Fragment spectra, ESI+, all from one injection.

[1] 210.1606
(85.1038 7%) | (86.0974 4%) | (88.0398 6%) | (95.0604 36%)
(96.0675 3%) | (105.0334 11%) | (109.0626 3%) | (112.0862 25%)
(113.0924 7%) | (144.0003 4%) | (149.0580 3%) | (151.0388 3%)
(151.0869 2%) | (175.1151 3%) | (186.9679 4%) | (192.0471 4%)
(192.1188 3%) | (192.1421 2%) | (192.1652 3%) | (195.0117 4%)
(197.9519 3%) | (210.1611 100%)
C11H20N3O+; most likely C11H19N3O as [M+H]+. No structure assigned. Estimated probability 0.93. RT = 1.8 min.
Peak formulas, by exact mass: 210.1611 C11H20N3O+ (precursor) | 151.0869 C8H11N2O+ | 112.0862 C5H10N3+ | 105.0334 C7H5O+ | 95.0604 C5H7N2+ | 86.0974 C5H12N+
Ranked candidates for C11H19N3O [M+H]+: histamine-C6:0, CCCCCC(=O)NCCc1ncc[nH]1 (16%) | N-[2-(1H-imidazol-2-yl)ethyl]-4-methylpentanamide, CC(C)CCC(=O)NCCc1ncc[nH]1 (15%) | other (69%)

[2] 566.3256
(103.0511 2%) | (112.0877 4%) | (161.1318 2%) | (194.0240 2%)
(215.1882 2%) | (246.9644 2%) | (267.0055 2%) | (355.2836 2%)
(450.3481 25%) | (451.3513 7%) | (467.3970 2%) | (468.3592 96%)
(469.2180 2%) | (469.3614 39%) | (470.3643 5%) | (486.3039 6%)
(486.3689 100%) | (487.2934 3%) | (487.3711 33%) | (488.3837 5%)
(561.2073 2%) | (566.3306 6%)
C29H48N3O6S+; most likely C29H47N3O6S as [M+H]+. No structure assigned. Estimated probability 0.97. RT = 3.8 min.
Peak formulas, by exact mass: 566.3306 C29H48N3O6S+ (precursor) | 486.3689 C29H48N3O3+ | 468.3592 C29H46N3O2+
Ranked candidates for C29H47N3O6S [M+H]+: CC(CCC(=O)NCCc1cnc[nH]1)C1CCC2C3C(O)CC4CC(OS(=O)(=O)O)CCC4(C)C3CCC12C (in silico) (7%) | CC(CCC(=O)NCCc1cnc[nH]1)C1CCC2C3CCC4CC(OS(=O)(=O)O)CCC4(C)C3CC(O)C12C (in silico) (6%) | CC(CCC(=O)NCCc1cnc[nH]1)C1CCC2C3C(OS(=O)(=O)O)CC4CC(O)CCC4(C)C3CCC12C (in silico) (4%) | other (83%)

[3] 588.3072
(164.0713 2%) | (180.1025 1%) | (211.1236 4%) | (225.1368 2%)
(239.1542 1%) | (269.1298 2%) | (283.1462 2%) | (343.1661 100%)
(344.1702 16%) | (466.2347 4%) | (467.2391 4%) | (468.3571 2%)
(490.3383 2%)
C29H47N3NaO6S+; most likely C29H47N3O6S as [M+Na]+. No structure assigned. Class: Steroids and steroid derivatives. This ion alone may not settle the call. Estimated probability 0.92. RT = 3.8 min

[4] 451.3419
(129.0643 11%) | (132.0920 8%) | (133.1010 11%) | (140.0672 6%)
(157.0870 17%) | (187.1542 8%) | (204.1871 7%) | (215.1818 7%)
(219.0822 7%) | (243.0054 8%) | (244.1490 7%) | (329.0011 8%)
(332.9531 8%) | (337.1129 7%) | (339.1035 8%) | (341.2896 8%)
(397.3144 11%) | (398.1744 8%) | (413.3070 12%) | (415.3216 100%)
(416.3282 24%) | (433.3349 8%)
Composition C27H47O5+; not identified further. Estimated probability 0.94. RT = 5.1 min.
Peak formulas, by exact mass: 416.3282 C27H44O3+• | 415.3216 C27H43O3+ | 157.0870 C8H13O3+ | 133.1010 C10H13+

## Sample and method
Species: Homo sapiens
Acquired on: impact
Material: feces
Extract: ethanol-water (9:1)
Clinical group: healthy
Time: day 0
Method: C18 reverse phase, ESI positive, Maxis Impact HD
Project: Malawi Legume Study
Accession: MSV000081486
